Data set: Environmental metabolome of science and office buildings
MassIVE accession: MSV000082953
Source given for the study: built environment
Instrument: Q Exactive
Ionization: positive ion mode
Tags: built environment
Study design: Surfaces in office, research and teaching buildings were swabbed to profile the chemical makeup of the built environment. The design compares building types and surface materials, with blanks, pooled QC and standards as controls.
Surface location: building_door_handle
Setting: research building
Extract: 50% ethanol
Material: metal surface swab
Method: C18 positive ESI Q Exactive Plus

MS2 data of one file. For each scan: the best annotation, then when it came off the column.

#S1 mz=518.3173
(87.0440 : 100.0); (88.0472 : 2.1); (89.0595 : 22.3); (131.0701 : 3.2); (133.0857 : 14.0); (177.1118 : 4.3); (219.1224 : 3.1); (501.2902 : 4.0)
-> Fragment formulas: 501.2902 C22H45O12+, 219.1224 C10H19O5+, 131.0701 C6H11O3+, 89.0595 C4H9O2+, 87.0440 C4H7O2+. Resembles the [M+NH4]+ spectrum of undecaethylene glycol (OCCOCCOCCOCCOCCOCCOCCOCCOCCOCCOCCO, m/z 520.3328); the precursor differs by -H2. Formula C22H44O12, [M+NH4]+. Likely change: two fewer hydrogens (one more ring or double bond). The scaffold is a hypothesis. RT = 3.4 min

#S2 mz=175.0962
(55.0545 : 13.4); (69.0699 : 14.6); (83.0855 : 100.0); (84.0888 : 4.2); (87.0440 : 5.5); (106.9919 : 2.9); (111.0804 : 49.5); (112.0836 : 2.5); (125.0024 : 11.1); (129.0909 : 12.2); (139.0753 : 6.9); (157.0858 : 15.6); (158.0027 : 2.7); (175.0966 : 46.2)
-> Peaks explained: 111.0804 C7H11O+, 83.0855 C6H11+. Composition C8H15O4+; not identified further. Class: Fatty Acyls. May be an in-source fragment. RT = 2.8 min

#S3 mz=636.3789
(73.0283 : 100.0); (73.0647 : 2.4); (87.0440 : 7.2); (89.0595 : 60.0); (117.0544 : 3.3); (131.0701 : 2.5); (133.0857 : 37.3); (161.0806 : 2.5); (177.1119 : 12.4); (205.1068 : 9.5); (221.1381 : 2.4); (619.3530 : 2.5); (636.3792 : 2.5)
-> Assigned ions: 89.0595 C4H9O2+, 73.0283 C3H5O2+. Likely formula C27H54O15 ([M+NH4]+, ion C27H58NO15+). Class: Carboxylic acids and derivatives. RT = 3.6 min.
Chance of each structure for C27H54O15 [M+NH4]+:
  16% O=C(O)CCOCCOCCOCCOCCOCCOCCOCCOCCOCCOCCOCCOCCO
  11% O=COCCOCCOCCOCCOCCOCCOCCOCCOCCOCCOCCOCCOCCO (in silico)
  7% COC(=O)COCCOCCOCCOCCOCCOCCOCCOCCOCCOCCOCCOCCO
  66% not listed

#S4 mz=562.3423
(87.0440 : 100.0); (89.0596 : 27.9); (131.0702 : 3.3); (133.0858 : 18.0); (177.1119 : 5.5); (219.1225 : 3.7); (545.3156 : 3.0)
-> Assigned ions: 89.0596 C4H9O2+, 87.0440 C4H7O2+. Likely formula C24H48O13 ([M+NH4]+, ion C24H52NO13+). RT = 3.6 min.
Chance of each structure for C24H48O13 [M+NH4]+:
  22% CC(=O)OCCOCCOCCOCCOCCOCCOCCOCCOCCOCCOCCO (in silico)
  78% not listed

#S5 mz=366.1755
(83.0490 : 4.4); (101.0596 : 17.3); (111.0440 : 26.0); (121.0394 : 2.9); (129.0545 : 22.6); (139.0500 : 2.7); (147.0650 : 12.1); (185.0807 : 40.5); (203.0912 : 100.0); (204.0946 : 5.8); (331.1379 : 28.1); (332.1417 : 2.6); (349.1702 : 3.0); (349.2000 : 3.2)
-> Assigned ions: 331.1379 C15H23O8+, 203.0912 C9H15O5+, 185.0807 C9H13O4+, 129.0545 C6H9O3+, 111.0440 C6H7O2+, 101.0596 C5H9O2+. Likely formula C15H24O9 ([M+NH4]+, ion C15H28NO9+). RT = 3.2 min.
Chance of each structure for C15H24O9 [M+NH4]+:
  30% O=C(O)CCCCC(=O)OCC(CO)OC(=O)CCCCC(=O)O
  10% O=C(O)CCCCC(=O)OCC(O)COC(=O)CCCCC(=O)O (in silico)
  60% not listed

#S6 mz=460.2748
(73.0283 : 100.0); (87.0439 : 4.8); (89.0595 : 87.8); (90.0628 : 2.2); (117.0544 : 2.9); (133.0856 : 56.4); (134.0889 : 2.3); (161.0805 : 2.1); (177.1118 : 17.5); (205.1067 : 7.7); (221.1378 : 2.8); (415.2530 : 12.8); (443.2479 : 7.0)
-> Peaks explained: 415.2530 C18H39O10+, 89.0595 C4H9O2+, 73.0283 C3H5O2+. Likely formula C19H38O11 ([M+NH4]+, ion C19H42NO11+). RT = 3.1 min.
Chance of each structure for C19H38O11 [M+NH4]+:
  21% O=COCCOCCOCCOCCOCCOCCOCCOCCOCCO (in silico)
  79% not listed

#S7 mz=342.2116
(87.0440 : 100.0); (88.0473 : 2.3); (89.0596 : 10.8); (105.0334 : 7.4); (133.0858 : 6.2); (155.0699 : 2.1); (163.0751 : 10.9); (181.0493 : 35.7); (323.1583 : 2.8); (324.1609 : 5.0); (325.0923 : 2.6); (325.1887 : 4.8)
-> Fragment formulas: 181.0493 C9H9O4+, 163.0751 C10H11O2+, 105.0334 C7H5O+, 89.0596 C4H9O2+, 87.0440 C4H7O2+. Likely formula C14H28O8 ([M+NH4]+, ion C14H32NO8+). RT = 2.9 min.
Chance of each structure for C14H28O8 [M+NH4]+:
  16% formylmethyl hexaethylene glycol, O=CCOCCOCCOCCOCCOCCOCCO
  84% not listed

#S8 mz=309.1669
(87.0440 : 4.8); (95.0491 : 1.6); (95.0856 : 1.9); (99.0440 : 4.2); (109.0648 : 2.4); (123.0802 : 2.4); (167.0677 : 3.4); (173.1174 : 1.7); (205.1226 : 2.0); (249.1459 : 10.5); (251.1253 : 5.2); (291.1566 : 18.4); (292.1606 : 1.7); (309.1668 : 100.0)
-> Assigned ions: 291.1566 C15H24NaO4+, 249.1459 C13H22NaO3+. Likely formula C15H26O5 ([M+Na]+, ion C15H26NaO5+). RT = 3.1 min

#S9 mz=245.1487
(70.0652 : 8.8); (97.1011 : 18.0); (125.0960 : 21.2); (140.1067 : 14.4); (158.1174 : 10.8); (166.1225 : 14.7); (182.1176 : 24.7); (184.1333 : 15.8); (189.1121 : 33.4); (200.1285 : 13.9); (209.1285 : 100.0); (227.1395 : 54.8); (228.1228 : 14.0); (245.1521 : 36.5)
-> Main product ions: 227.1395 C11H19N2O3+, 209.1285 C11H17N2O2+. Composition C11H21N2O4+; not identified further. RT = 2.9 min

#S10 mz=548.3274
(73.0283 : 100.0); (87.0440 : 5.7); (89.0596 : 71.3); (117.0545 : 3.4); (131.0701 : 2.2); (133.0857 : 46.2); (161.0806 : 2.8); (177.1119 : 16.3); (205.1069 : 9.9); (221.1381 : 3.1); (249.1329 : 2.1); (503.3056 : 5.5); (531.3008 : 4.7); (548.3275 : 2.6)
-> Fragment formulas: 531.3008 C23H47O13+, 503.3056 C22H47O12+, 205.1069 C9H17O5+, 89.0596 C4H9O2+, 87.0440 C4H7O2+, 73.0283 C3H5O2+. Likely formula C23H46O13 ([M+NH4]+, ion C23H50NO13+). Class: Carboxylic acids and derivatives. RT = 3.4 min.
Chance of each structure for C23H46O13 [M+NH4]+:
  20% O=COCCOCCOCCOCCOCCOCCOCCOCCOCCOCCOCCO (in silico)
  80% not listed

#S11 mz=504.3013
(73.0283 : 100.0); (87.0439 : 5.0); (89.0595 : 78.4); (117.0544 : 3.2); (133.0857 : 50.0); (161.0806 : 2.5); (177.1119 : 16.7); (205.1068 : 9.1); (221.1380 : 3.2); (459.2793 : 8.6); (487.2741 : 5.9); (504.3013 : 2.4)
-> Main product ions: 487.2741 C21H43O12+, 205.1068 C9H17O5+, 117.0544 C5H9O3+, 89.0595 C4H9O2+, 87.0439 C4H7O2+, 73.0283 C3H5O2+. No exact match. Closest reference: undecaethylene glycol, OCCOCCOCCOCCOCCOCCOCCOCCOCCOCCOCCO ([M+NH4]+ 520.3328), shifted by -16.0313 (-CH4). Formula C21H42O12, [M+NH4]+. The formula is firmer than the structure. RT = 3.3 min

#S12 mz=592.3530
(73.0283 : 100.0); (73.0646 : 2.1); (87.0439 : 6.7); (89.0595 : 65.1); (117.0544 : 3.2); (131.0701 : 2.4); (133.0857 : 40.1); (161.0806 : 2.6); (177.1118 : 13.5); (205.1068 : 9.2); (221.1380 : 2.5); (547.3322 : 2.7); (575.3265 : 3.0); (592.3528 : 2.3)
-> Fragment formulas: 205.1068 C9H17O5+, 89.0595 C4H9O2+, 87.0439 C4H7O2+, 73.0283 C3H5O2+. Likely formula C25H50O14 ([M+NH4]+, ion C25H54NO14+). Class: Carboxylic acids and derivatives. RT = 3.5 min.
Chance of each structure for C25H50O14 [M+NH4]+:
  19% O=COCCOCCOCCOCCOCCOCCOCCOCCOCCOCCOCCOCCO (in silico)
  5% COC(=O)COCCOCCOCCOCCOCCOCCOCCOCCOCCOCCOCCO
  4% O=C(O)CCOCCOCCOCCOCCOCCOCCOCCOCCOCCOCCOCCO
  72% not listed

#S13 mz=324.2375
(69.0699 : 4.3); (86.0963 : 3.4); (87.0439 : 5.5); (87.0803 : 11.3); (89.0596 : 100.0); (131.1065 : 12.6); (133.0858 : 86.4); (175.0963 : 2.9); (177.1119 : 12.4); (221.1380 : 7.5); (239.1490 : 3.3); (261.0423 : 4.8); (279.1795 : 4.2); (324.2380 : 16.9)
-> Peaks explained: 221.1380 C10H21O5+, 131.1065 C7H15O2+, 89.0596 C4H9O2+, 87.0803 C5H11O+. Composition C15H34NO6+; not identified further. RT = 3.5 min.
Chance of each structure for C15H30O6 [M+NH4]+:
  11% 1,4,7,10,13,16-hexaoxacyclohenicosane, C1CCOCCOCCOCCOCCOCCOCC1
  5% CC(C)C1COCCOCCOCCOCCOCCO1 (in silico)
  4% CC1(C)COCCOCCOCCOCCOCCOC1 (in silico)
  3% CC1CC(C)OCCOCCOCCOCCOCCO1 (in silico)
  3% CC(C)(C)C1OCCOCCOCCOCCOCCO1 (in silico)
  74% not listed

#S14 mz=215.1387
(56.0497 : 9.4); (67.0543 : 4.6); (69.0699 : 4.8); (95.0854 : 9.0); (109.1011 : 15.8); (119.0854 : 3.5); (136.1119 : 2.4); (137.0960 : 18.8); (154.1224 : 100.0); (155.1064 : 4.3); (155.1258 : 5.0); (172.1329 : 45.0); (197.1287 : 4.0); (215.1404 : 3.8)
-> Main product ions: 172.1329 C9H18NO2+, 154.1224 C9H16NO+, 137.0960 C9H13O+, 109.1011 C8H13+. Likely formula C10H18N2O3 ([M+H]+, ion C10H19N2O3+). RT = 2.8 min.
Chance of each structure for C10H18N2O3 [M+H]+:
  39% Dethiobiotin, CC1NC(=O)NC1CCCCCC(=O)O
  4% 2-[1-[(carbamoylamino)methyl]cyclohexyl]acetic acid, NC(=O)NCC1(CC(=O)O)CCCCC1
  57% not listed

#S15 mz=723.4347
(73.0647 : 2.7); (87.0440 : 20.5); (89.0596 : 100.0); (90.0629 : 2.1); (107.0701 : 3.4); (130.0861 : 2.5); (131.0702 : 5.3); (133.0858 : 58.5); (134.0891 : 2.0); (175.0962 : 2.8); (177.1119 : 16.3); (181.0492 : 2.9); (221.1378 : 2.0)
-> Peaks explained: 89.0596 C4H9O2+, 87.0440 C4H7O2+. [M+H]+ of C32H66O17: HO-PEG16-OH, OCCOCCOCCOCCOCCOCCOCCOCCOCCOCCOCCOCCOCCOCCOCCOCCO. RT = 3.5 min.
Chance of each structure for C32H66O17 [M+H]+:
  95% HO-PEG16-OH, OCCOCCOCCOCCOCCOCCOCCOCCOCCOCCOCCOCCOCCOCCOCCOCCO
  5% not listed

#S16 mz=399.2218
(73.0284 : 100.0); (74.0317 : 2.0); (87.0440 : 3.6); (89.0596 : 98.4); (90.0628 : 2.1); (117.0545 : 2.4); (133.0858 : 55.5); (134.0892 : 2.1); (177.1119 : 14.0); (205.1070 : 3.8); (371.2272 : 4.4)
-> Main product ions: 371.2272 C16H35O9+, 89.0596 C4H9O2+, 73.0284 C3H5O2+. Likely formula C17H34O10 ([M+H]+, ion C17H35O10+). RT = 3.0 min.
Chance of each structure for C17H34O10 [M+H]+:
  17% O=COCCOCCOCCOCCOCCOCCOCCOCCO (in silico)
  15% O=C(O)CCOCCOCCOCCOCCOCCOCCOCCO
  68% not listed

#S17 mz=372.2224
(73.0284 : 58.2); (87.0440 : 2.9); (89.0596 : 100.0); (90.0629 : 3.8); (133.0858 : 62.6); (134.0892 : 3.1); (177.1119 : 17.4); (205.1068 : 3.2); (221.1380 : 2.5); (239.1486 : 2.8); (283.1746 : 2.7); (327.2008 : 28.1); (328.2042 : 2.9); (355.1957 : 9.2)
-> Fragment formulas: 327.2008 C14H31O8+, 89.0596 C4H9O2+, 73.0284 C3H5O2+. Likely formula C15H30O9 ([M+NH4]+, ion C15H34NO9+). RT = 2.8 min.
Chance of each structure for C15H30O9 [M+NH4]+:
  22% O=COCCOCCOCCOCCOCCOCCOCCO (in silico)
  5% O=C(O)CCOCCOCCOCCOCCOCCOCCO
  73% not listed

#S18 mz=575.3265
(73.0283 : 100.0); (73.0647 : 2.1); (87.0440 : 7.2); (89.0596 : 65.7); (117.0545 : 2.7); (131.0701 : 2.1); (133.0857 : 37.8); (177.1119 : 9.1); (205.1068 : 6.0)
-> Assigned ions: 89.0596 C4H9O2+, 87.0440 C4H7O2+, 73.0283 C3H5O2+. Composition C25H51O14+; not identified further. RT = 3.5 min

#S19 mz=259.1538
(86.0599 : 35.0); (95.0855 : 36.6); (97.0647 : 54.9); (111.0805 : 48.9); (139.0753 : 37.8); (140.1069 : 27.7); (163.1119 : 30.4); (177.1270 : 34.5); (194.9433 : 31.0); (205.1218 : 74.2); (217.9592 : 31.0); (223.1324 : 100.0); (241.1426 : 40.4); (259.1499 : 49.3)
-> Assigned ions: 223.1324 C13H19O3+, 205.1218 C13H17O2+. Composition C13H23O5+; not identified further. RT = 2.7 min

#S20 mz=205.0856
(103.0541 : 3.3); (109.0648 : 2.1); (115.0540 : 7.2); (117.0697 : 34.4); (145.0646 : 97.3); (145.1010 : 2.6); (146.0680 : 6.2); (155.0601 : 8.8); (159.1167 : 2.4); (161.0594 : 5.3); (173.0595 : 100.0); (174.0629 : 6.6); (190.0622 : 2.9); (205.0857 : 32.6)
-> Assigned ions: 173.0595 C11H9O2+, 145.0646 C10H9O+, 117.0697 C9H9+. Composition C12H13O3+; not identified further. RT = 3.4 min

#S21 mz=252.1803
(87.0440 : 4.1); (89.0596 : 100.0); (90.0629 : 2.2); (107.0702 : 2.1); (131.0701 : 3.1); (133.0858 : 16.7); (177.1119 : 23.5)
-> Assigned ions: 89.0596 C4H9O2+, 87.0440 C4H7O2+. Composition C11H26NO5+; not identified further. RT = 3.3 min

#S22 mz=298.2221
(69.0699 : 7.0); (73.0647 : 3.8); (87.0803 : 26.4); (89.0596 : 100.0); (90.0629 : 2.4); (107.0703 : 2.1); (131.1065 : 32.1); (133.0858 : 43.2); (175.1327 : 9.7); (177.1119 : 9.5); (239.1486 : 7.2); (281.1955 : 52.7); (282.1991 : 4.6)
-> Main product ions: 281.1955 C13H29O6+, 239.1486 C10H23O6+, 131.1065 C7H15O2+, 89.0596 C4H9O2+, 87.0803 C5H11O+, 69.0699 C5H9+. Likely formula C13H28O6 ([M+NH4]+, ion C13H32NO6+). RT = 3.4 min.
Chance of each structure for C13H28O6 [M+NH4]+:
  46% 2-[2-[2-[2-(2-propoxyethoxy)ethoxy]ethoxy]ethoxy]ethanol, CCCOCCOCCOCCOCCOCCO
  54% not listed

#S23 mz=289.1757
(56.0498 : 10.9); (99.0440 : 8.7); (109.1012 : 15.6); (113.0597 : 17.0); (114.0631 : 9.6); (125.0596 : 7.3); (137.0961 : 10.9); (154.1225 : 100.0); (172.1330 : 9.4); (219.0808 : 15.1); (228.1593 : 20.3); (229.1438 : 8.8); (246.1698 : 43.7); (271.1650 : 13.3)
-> Peaks explained: 246.1698 C12H24NO4+, 228.1593 C12H22NO3+, 154.1225 C9H16NO+. Likely formula C13H24N2O5 ([M+H]+, ion C13H25N2O5+). RT = 2.9 min

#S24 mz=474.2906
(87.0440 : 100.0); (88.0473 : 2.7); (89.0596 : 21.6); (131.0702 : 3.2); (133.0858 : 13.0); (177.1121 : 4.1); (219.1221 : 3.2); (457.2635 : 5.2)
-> Peaks explained: 457.2635 C20H41O11+, 89.0596 C4H9O2+, 87.0440 C4H7O2+. Likely formula C20H40O11 ([M+NH4]+, ion C20H44NO11+). Class: Organooxygen compounds. RT = 3.4 min.
Chance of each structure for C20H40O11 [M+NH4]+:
  23% CC(=O)OCCOCCOCCOCCOCCOCCOCCOCCOCCO (in silico)
  77% not listed

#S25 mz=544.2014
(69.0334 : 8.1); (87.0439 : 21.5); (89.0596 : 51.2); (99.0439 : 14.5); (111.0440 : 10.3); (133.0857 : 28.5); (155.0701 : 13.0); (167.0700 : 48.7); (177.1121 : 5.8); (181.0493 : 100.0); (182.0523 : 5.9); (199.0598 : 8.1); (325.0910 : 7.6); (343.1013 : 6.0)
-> Fragments: 181.0493 C9H9O4+, 167.0700 C9H11O3+, 155.0701 C8H11O3+, 99.0439 C5H7O2+, 89.0596 C4H9O2+, 87.0439 C4H7O2+. Composition C24H34NO13+; not identified further. RT = 3.1 min

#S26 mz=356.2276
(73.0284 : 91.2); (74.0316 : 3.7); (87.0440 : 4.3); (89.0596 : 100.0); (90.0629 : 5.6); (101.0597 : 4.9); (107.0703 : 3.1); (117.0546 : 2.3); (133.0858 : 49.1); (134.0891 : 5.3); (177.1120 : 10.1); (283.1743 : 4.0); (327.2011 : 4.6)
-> Fragment formulas: 101.0597 C5H9O2+, 89.0596 C4H9O2+, 73.0284 C3H5O2+. Likely formula C15H30O8 ([M+NH4]+, ion C15H34NO8+). RT = 2.8 min.
Chance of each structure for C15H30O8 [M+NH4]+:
  18% CCOC(=O)CCOCCOCCOCCOCCOCCO
  13% O=CCCOCCOCCOCCOCCOCCOCCO (in silico)
  6% OCCOCCOCCOCCOCCOCCOCC1CO1
  63% not listed
